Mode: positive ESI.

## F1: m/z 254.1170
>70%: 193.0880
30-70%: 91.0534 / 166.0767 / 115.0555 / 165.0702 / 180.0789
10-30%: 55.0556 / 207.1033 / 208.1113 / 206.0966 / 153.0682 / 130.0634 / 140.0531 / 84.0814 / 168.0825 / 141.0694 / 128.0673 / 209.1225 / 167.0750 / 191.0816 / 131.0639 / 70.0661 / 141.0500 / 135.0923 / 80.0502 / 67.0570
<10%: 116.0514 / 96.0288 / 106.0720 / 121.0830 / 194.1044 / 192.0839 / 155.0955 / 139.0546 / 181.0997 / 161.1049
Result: C16H16NO2+; most likely C16H15NO2 as [M+H]+. No structure assigned. It comes off at 62 s.
Fragment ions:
m/z 208.1113 C15H14N+ (CH2O2 lost)
m/z 206.0966 C15H12N+ (CH4O2 lost)
m/z 181.0997 C14H13+ (C2H3NO2 lost)
m/z 180.0789 C13H10N+ (C3H6O2 lost)
m/z 165.0702 C13H9+ (C3H7NO2 lost)
m/z 153.0682 C12H9+ (C4H7NO2 lost)
m/z 141.0694 C11H9+ (C5H7NO2 lost)
m/z 139.0546 C11H7+ (C5H9NO2 lost)
m/z 115.0555 C9H7+ (C7H9NO2 lost)
m/z 91.0534 C7H7+ (C9H9NO2 lost)
m/z 84.0814 C5H10N+ (C11H6O2 lost)
m/z 80.0502 C5H6N+ (C11H10O2 lost)
m/z 70.0661 C4H8N+ (C12H8O2 lost)
m/z 55.0556 C4H7+ (C12H9NO2 lost)
Structure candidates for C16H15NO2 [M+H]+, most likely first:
tesimide, O=C1NC(=O)C2=C(CCCC2)C1=Cc1ccccc1: 0.23
other: 0.77

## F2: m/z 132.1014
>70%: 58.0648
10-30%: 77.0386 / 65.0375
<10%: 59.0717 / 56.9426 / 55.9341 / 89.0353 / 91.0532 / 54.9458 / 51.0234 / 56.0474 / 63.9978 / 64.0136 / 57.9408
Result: Composition C6H14NO2+; not identified further. Class: Carboxylic acids and derivatives. It comes off at 96 s.
Fragment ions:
m/z 65.0375 C5H5+ (CH9NO2 lost)
m/z 58.0648 C3H8N+ (C3H6O2 lost)

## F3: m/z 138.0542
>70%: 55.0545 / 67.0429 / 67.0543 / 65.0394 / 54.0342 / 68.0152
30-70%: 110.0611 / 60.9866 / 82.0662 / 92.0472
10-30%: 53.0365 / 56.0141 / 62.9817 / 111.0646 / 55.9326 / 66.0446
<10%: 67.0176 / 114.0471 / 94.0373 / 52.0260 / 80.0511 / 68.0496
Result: Composition C7H8NO2+; not identified further. It comes off at 85 s.
Fragment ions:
m/z 110.0611 C6H8NO+ (CO lost)
m/z 82.0662 C5H8N+ (C2O2 lost)
m/z 67.0543 C5H7+ (C2HNO2 lost)
m/z 67.0176 C4H3O+ (C3H5NO lost)
m/z 65.0394 C5H5+ (C2H3NO2 lost)
m/z 56.0141 C2H2NO+ (C5H6O lost)
m/z 55.0545 C4H7+ (C3HNO2 lost)
m/z 54.0342 C3H4N+ (C4H4O2 lost)

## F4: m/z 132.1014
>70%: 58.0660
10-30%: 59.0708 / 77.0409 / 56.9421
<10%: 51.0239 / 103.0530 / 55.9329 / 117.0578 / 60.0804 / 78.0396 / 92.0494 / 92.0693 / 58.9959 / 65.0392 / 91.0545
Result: Composition C6H14NO2+; not identified further. Class: Carboxylic acids and derivatives. It comes off at 101 s.
Fragment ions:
m/z 58.0660 C3H8N+ (C3H6O2 lost)
m/z 51.0239 C4H3+ (C2H11NO2 lost)

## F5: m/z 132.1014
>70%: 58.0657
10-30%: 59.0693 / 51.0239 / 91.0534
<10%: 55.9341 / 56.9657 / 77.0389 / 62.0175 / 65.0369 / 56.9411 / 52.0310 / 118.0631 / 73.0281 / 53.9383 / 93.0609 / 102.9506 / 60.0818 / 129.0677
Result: Composition C6H14NO2+; not identified further. Class: Carboxylic acids and derivatives. It comes off at 91 s.
Fragment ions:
m/z 58.0657 C3H8N+ (C3H6O2 lost)
m/z 51.0239 C4H3+ (C2H11NO2 lost)

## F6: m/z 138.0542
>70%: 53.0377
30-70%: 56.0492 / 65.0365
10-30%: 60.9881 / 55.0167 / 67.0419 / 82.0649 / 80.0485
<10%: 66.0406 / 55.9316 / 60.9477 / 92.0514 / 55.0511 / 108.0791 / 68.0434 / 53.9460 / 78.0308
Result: Composition C7H8NO2+; not identified further. It comes off at 93 s.
Fragment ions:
m/z 82.0649 C5H8N+ (C2O2 lost)
m/z 80.0485 C5H6N+ (C2H2O2 lost)
m/z 56.0492 C3H6N+ (C4H2O2 lost)
m/z 55.0167 C3H3O+ (C4H5NO lost)
m/z 53.0377 C4H5+ (C3H3NO2 lost)

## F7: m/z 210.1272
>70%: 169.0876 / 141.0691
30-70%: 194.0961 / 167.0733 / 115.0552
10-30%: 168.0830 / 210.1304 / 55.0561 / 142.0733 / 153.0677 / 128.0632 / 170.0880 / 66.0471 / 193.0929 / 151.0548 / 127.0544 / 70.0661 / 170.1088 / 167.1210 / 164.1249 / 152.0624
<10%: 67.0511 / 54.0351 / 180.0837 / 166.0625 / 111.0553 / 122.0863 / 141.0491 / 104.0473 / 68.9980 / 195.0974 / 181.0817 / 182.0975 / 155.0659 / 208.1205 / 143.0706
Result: Composition C15H16N+; not identified further. It comes off at 59 s.
Fragment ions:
m/z 194.0961 C14H12N+ (CH4 lost)
m/z 182.0975 C13H12N+ (C2H4 lost)
m/z 151.0548 C12H7+ (C3H9N lost)
m/z 141.0691 C11H9+ (C4H7N lost)
m/z 127.0544 C10H7+ (C5H9N lost)
m/z 115.0552 C9H7+ (C6H9N lost)
m/z 70.0661 C4H8N+ (C11H8 lost)
m/z 54.0351 C3H4N+ (C12H12 lost)

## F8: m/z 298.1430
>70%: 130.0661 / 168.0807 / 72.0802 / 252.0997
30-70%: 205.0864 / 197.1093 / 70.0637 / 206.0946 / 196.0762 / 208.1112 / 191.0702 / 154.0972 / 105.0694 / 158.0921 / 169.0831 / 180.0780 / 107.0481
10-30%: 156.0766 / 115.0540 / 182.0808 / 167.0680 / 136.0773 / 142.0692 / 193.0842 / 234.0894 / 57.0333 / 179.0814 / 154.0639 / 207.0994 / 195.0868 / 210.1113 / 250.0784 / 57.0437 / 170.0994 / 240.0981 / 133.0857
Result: C18H20NO3+; most likely C18H19NO3 as [M+H]+. No structure assigned. It comes off at 67 s.
Fragment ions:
m/z 252.0997 C16H14NO2+ (C2H6O lost)
m/z 234.0894 C16H12NO+ (C2H8O2 lost)
m/z 210.1113 C11H16NO3+ (C7H4 lost)
m/z 208.1112 C15H14N+ (C3H6O3 lost)
m/z 206.0946 C15H12N+ (C3H8O3 lost)
m/z 205.0864 C12H13O3+ (C6H7N lost)
m/z 196.0762 C13H10NO+ (C5H10O2 lost)
m/z 193.0842 C11H13O3+ (C7H7N lost)
m/z 191.0702 C11H11O3+ (C7H9N lost)
m/z 182.0808 C9H12NO3+ (C9H8 lost)
m/z 168.0807 C12H10N+ (C6H10O3 lost)
m/z 154.0639 C11H8N+ (C7H12O3 lost)
m/z 130.0661 C9H8N+ (C9H12O3 lost)
m/z 115.0540 C9H7+ (C9H13NO3 lost)
m/z 107.0481 C7H7O+ (C11H13NO2 lost)
m/z 105.0694 C8H9+ (C10H11NO3 lost)
m/z 72.0802 C4H10N+
m/z 70.0637 C4H8N+
m/z 57.0333 C3H5O+

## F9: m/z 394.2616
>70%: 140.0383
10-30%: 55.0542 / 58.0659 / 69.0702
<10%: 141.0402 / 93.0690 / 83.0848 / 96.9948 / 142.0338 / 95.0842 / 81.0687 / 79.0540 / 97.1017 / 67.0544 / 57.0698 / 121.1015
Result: Composition C19H40NO5S+; not identified further. Another ion of the same compound would help confirm this. It comes off at 148 s.
Fragment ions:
m/z 140.0383 C3H10NO3S+
m/z 96.9948 CH5O3S+
m/z 93.0690 C7H9+
m/z 83.0848 C6H11+
m/z 69.0702 C5H9+
m/z 58.0659 C3H8N+
m/z 55.0542 C4H7+

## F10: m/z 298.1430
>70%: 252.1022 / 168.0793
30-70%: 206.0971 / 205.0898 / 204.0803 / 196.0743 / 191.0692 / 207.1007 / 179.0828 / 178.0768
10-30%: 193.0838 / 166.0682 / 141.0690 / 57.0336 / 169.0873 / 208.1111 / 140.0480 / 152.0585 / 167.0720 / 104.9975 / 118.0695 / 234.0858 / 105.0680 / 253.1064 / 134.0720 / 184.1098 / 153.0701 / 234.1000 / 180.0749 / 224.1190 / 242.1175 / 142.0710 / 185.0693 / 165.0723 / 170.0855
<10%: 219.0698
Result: C18H20NO3+; most likely C18H19NO3 as [M+H]+. No structure assigned. It comes off at 66 s.
Fragment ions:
m/z 252.1022 C16H14NO2+ (C2H6O lost)
m/z 242.1175 C15H16NO2+ (C3H4O lost)
m/z 208.1111 C15H14N+ (C3H6O3 lost)
m/z 207.1007 C12H15O3+ (C6H5N lost)
m/z 206.0971 C15H12N+ (C3H8O3 lost)
m/z 204.0803 C15H10N+ (C3H10O3 lost)
m/z 196.0743 C13H10NO+ (C5H10O2 lost)
m/z 191.0692 C11H11O3+ (C7H9N lost)
m/z 169.0873 C9H13O3+ (C9H7N lost)
m/z 168.0793 C12H10N+ (C6H10O3 lost)
m/z 153.0701 C12H9+ (C6H11NO3 lost)
m/z 141.0690 C11H9+ (C7H11NO3 lost)
m/z 140.0480 C10H6N+ (C8H14O3 lost)
m/z 57.0336 C3H5O+
Structure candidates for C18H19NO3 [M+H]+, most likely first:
3-[4-[ethoxy(pyridin-3-yl)methyl]phenyl]but-2-enoic acid, CCOC(c1ccc(C(C)=CC(=O)O)cc1)c1cccnc1: 0.20
ethyl (Z)-3-hydroxy-2-(N-phenylanilino)but-2-enoate, CCOC(=O)C(=C(C)O)N(c1ccccc1)c1ccccc1: 0.04
other: 0.76

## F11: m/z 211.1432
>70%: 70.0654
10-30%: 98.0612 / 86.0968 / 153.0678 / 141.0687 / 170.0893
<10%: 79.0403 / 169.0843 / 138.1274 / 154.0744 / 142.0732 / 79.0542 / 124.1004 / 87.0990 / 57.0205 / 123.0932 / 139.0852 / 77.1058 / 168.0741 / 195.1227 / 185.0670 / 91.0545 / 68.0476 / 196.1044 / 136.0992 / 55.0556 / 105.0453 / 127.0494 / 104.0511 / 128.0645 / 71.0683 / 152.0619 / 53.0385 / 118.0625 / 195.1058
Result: Composition C11H19N2O2+; not identified further. Class: Carboxylic acids and derivatives. It comes off at 72 s.
Fragment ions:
m/z 139.0852 C7H11N2O+ (C4H8O lost)
m/z 138.1274 C9H16N+ (C2H3NO2 lost)
m/z 98.0612 C5H8NO+ (C6H11NO lost)
m/z 91.0545 C7H7+ (C4H12N2O2 lost)
m/z 86.0968 C5H12N+ (C6H7NO2 lost)
m/z 79.0542 C6H7+ (C5H12N2O2 lost)
m/z 70.0654 C4H8N+ (C7H11NO2 lost)
Structure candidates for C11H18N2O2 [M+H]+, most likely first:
Cyclo(proline-leucine), CC(C)CC1NC(=O)C2CCCN2C1=O: 0.24
other: 0.76

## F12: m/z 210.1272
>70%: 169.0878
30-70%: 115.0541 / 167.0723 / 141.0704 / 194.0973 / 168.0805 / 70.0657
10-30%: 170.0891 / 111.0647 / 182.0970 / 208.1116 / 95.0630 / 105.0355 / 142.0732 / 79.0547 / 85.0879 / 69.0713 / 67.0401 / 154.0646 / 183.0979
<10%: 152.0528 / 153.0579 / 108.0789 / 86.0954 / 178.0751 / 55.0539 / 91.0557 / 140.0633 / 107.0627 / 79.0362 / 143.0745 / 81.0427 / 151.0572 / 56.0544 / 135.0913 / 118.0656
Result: Composition C15H16N+; not identified further. It comes off at 60 s.
Fragment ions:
m/z 194.0973 C14H12N+ (CH4 lost)
m/z 182.0970 C13H12N+ (C2H4 lost)
m/z 168.0805 C12H10N+ (C3H6 lost)
m/z 154.0646 C11H8N+ (C4H8 lost)
m/z 141.0704 C11H9+ (C4H7N lost)
m/z 115.0541 C9H7+ (C6H9N lost)
m/z 79.0547 C6H7+ (C9H9N lost)
m/z 70.0657 C4H8N+ (C11H8 lost)
m/z 69.0713 C5H9+ (C10H7N lost)
m/z 55.0539 C4H7+ (C11H9N lost)
Structure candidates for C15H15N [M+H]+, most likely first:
Centanafadine, c1ccc2cc(C34CNCC3C4)ccc2c1: 0.34
other: 0.66

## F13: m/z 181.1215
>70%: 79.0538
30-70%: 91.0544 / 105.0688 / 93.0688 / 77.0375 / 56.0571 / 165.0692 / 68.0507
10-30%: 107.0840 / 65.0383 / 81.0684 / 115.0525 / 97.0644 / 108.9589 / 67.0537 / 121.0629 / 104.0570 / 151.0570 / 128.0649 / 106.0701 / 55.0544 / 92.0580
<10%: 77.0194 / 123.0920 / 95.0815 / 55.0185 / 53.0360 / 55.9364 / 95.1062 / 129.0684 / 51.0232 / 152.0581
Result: Composition C11H17O2+; not identified further. It comes off at 141 s.
Fragment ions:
m/z 107.0840 C8H11+ (C3H6O2 lost)
m/z 105.0688 C8H9+ (C3H8O2 lost)
m/z 97.0644 C6H9O+ (C5H8O lost)
m/z 93.0688 C7H9+ (C4H8O2 lost)
m/z 91.0544 C7H7+ (C4H10O2 lost)
m/z 81.0684 C6H9+ (C5H8O2 lost)
m/z 79.0538 C6H7+ (C5H10O2 lost)
m/z 77.0375 C6H5+ (C5H12O2 lost)
m/z 67.0537 C5H7+ (C6H10O2 lost)
m/z 65.0383 C5H5+ (C6H12O2 lost)
m/z 55.0544 C4H7+ (C7H10O2 lost)
m/z 55.0185 C3H3O+ (C8H14O lost)
Structure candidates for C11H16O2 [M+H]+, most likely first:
Dihydroactinidiolide, CC1(C)CCCC2(C)OC(=O)C=C12: 0.23
other: 0.77

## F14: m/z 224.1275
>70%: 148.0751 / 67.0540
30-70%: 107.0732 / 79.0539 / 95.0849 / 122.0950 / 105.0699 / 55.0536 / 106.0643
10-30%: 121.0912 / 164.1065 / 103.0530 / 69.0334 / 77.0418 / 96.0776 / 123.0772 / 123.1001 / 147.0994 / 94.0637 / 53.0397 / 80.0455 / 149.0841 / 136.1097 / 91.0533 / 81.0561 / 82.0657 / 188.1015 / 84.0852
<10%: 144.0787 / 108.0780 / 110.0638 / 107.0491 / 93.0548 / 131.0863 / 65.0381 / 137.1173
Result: Composition C12H18NO3+; not identified further. It comes off at 133 s.
Fragment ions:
m/z 164.1065 C10H14NO+ (C2H4O2 lost)
m/z 148.0751 C9H10NO+ (C3H8O2 lost)
m/z 131.0863 C10H11+ (C2H7NO3 lost)
m/z 122.0950 C8H12N+ (C4H6O3 lost)
m/z 107.0491 C7H7O+ (C5H11NO2 lost)
m/z 106.0643 C7H8N+ (C5H10O3 lost)
m/z 105.0699 C8H9+ (C4H9NO3 lost)
m/z 103.0530 C8H7+ (C4H11NO3 lost)
m/z 95.0849 C7H11+ (C5H7NO3 lost)
m/z 94.0637 C6H8N+ (C6H10O3 lost)
m/z 93.0548 C3H9O3+ (C9H9N lost)
m/z 91.0533 C7H7+ (C5H11NO3 lost)
m/z 82.0657 C5H8N+ (C7H10O3 lost)
m/z 79.0539 C6H7+ (C6H11NO3 lost)
m/z 69.0334 C4H5O+ (C8H13NO2 lost)
m/z 67.0540 C5H7+ (C7H11NO3 lost)
m/z 65.0381 C5H5+ (C7H13NO3 lost)
m/z 55.0536 C4H7+ (C8H11NO3 lost)
m/z 53.0397 C4H5+ (C8H13NO3 lost)

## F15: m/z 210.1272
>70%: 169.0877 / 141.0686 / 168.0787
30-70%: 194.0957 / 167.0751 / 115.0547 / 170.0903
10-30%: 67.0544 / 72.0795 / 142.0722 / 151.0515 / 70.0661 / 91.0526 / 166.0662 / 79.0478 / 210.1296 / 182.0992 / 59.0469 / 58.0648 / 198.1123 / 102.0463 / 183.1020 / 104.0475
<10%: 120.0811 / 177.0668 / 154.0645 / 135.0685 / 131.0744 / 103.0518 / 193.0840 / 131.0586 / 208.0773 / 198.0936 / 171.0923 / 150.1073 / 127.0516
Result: Composition C15H16N+; not identified further. It comes off at 61 s.
Fragment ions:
m/z 210.1296 precursor
m/z 194.0957 C14H12N+ (CH4 lost)
m/z 166.0662 C12H8N+ (C3H8 lost)
m/z 154.0645 C11H8N+ (C4H8 lost)
m/z 141.0686 C11H9+ (C4H7N lost)
m/z 120.0811 C8H10N+ (C7H6 lost)
m/z 115.0547 C9H7+ (C6H9N lost)
m/z 91.0526 C7H7+ (C8H9N lost)
m/z 72.0795 C4H10N+ (C11H6 lost)
m/z 70.0661 C4H8N+ (C11H8 lost)
m/z 67.0544 C5H7+ (C10H9N lost)
m/z 58.0648 C3H8N+ (C12H8 lost)
Structure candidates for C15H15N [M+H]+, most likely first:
Centanafadine, c1ccc2cc(C34CNCC3C4)ccc2c1: 0.34
other: 0.66

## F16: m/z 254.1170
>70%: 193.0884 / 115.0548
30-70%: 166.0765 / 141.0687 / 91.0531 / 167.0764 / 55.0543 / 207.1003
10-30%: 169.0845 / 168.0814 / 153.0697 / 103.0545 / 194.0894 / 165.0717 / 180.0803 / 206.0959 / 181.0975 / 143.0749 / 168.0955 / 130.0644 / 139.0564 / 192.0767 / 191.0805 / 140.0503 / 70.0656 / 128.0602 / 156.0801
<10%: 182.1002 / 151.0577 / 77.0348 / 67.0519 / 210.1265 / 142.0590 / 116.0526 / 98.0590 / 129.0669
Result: C16H16NO2+; most likely C16H15NO2 as [M+H]+. No structure assigned. It comes off at 59 s.
Fragment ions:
m/z 210.1265 C15H16N+ (CO2 lost)
m/z 206.0959 C15H12N+ (CH4O2 lost)
m/z 180.0803 C13H10N+ (C3H6O2 lost)
m/z 168.0814 C12H10N+ (C4H6O2 lost)
m/z 156.0801 C11H10N+ (C5H6O2 lost)
m/z 153.0697 C12H9+ (C4H7NO2 lost)
m/z 141.0687 C11H9+ (C5H7NO2 lost)
m/z 140.0503 C10H6N+ (C6H10O2 lost)
m/z 130.0644 C9H8N+ (C7H8O2 lost)
m/z 115.0548 C9H7+ (C7H9NO2 lost)
m/z 103.0545 C8H7+ (C8H9NO2 lost)
m/z 98.0590 C5H8NO+ (C11H8O lost)
m/z 91.0531 C7H7+ (C9H9NO2 lost)
m/z 70.0656 C4H8N+ (C12H8O2 lost)
m/z 55.0543 C4H7+ (C12H9NO2 lost)

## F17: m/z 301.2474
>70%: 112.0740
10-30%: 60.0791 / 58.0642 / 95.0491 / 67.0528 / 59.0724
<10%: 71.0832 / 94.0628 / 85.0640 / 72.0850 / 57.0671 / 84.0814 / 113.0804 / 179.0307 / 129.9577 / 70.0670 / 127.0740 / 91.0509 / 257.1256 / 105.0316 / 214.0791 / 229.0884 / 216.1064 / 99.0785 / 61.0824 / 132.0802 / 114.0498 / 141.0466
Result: Not annotated. It comes off at 80 s.

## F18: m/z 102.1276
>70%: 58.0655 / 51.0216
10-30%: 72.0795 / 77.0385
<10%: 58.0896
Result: C6H16N+; most likely C6H15N as [M+H]+. No structure assigned. Class: Organonitrogen compounds. It comes off at 141 s.
Fragment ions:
m/z 72.0795 C4H10N+ (C2H6 lost)
m/z 58.0655 C3H8N+ (C3H8 lost)
Structure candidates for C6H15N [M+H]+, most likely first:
Triethylamine, CCN(CC)CC: 0.30
N,N-dimethylbutylamine, CCCCN(C)C: 0.10
hexylamine, CCCCCCN: 0.07
other: 0.53

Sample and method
Study organism: Marine sponges, algae and tunicates
Study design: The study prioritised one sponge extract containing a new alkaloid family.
Sample metadata: material: marine sponge n-BuOH extract; extract: n-BuOH partition of EtOH extract; method: UPLC-QTOF MS/MS, Agilent 6545
Project: Marine Specimens Lab
Repository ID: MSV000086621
